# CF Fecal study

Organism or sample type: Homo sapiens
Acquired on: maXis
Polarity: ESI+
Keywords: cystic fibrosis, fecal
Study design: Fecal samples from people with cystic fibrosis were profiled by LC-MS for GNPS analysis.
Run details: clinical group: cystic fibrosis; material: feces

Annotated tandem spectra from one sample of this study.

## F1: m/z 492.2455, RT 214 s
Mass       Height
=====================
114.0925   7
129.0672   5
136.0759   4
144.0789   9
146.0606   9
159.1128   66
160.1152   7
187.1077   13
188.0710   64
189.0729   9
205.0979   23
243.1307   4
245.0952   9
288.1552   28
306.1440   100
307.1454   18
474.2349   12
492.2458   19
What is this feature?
C23H34N5O7+; most likely C23H33N5O7 as [M+H]+. No structure assigned.
Peaks:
- m/z 492.2458 C23H34N5O7+ precursor
- m/z 474.2349 C23H32N5O6+ (loss of H2O)
- m/z 306.1440 C15H20N3O4+ (loss of C8H14N2O3)
- m/z 288.1552 C12H22N3O5+
- m/z 245.0952 C18H13O+
- m/z 243.1307 C6H19N4O6+
- m/z 188.0710 C11H10NO2+
- m/z 187.1077 C8H15N2O3+
- m/z 159.1128 C7H15N2O2+
- m/z 146.0606 C9H8NO+
- m/z 136.0759 C8H10NO+
Structure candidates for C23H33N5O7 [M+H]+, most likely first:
- 0.18 CC(C)C(NC(=O)C(N)CO)C(=O)NC(C(=O)NC(Cc1c[nH]c2ccccc12)C(=O)O)C(C)O (in silico)
- 0.82 other

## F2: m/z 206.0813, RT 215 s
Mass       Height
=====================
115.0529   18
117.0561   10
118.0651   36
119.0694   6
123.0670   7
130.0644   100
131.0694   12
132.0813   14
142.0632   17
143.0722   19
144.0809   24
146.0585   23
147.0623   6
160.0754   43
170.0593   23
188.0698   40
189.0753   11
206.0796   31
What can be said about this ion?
C11H11NO3, seen as [M+H]+. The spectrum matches Indolelactic acid, O=C(O)C(O)Cc1c[nH]c2ccccc12 (MSI level 2). (Organoheterocyclic compounds > Indoles and derivatives).
Peaks:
- m/z 206.0796 C11H12NO3+ precursor
- m/z 188.0698 C11H10NO2+ (loss of H2O)
- m/z 170.0593 C11H8NO+ (loss of 2 H2O)
- m/z 160.0754 C10H10NO+ (loss of CH2O2)
- m/z 144.0809 C10H10N+ (loss of CH2O3)
- m/z 143.0722 C10H9N+•
- m/z 132.0813 C9H10N+ (*Cc1c[nH]c2ccccc12)
- m/z 130.0644 C9H8N+ indolylmethyl (quinolinium)
- m/z 118.0651 C8H8N+ (*c1c[nH]c2ccccc12)
- m/z 117.0561 C8H7N+•

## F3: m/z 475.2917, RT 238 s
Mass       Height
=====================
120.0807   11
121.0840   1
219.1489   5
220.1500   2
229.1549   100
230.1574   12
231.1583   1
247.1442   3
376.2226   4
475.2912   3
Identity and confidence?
C25H39N4O5+; most likely C25H38N4O5 as [M+H]+. No structure assigned.
Peaks:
- m/z 475.2912 C25H39N4O5+ precursor
- m/z 229.1549 C11H21N2O3+
- m/z 219.1489 C13H19N2O+
- m/z 120.0807 C8H10N+
Structure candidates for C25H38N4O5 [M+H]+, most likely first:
- 0.12 CCC(C)C(NC(=O)C1CCCN1C(=O)C(Cc1ccccc1)NC(=O)C(N)C(C)C)C(=O)O (in silico)
- 0.05 CC(C)CC(NC(=O)C1CCCN1C(=O)C(Cc1ccccc1)NC(=O)C(N)C(C)C)C(=O)O (in silico)
- 0.83 other

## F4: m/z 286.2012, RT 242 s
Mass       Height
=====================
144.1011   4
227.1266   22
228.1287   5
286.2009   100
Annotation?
Composition C15H28NO4+; not identified further.
Peaks:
- m/z 286.2009 C15H28NO4+ precursor
- m/z 227.1266 C12H19O4+ (loss of C3H9N)
- m/z 144.1011 C7H14NO2+ (loss of C8H14O2)

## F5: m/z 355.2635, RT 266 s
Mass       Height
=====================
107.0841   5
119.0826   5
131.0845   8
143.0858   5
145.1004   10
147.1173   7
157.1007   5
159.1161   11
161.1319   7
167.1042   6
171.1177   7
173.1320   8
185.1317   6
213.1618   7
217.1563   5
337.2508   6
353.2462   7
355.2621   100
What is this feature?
Composition C24H35O2+; not identified further.
Peaks:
- m/z 355.2621 C24H35O2+ precursor
- m/z 337.2508 C24H33O+ (loss of H2O)
- m/z 185.1317 C14H17+ (loss of C10H18O2)
- m/z 173.1320 C13H17+ (loss of C11H18O2)
- m/z 161.1319 C12H17+ (loss of C12H18O2)
- m/z 159.1161 C12H15+ (loss of C12H20O2)
- m/z 157.1007 C12H13+ (loss of C12H22O2)
- m/z 147.1173 C11H15+
- m/z 145.1004 C11H13+
- m/z 143.0858 C11H11+
- m/z 131.0845 C10H11+
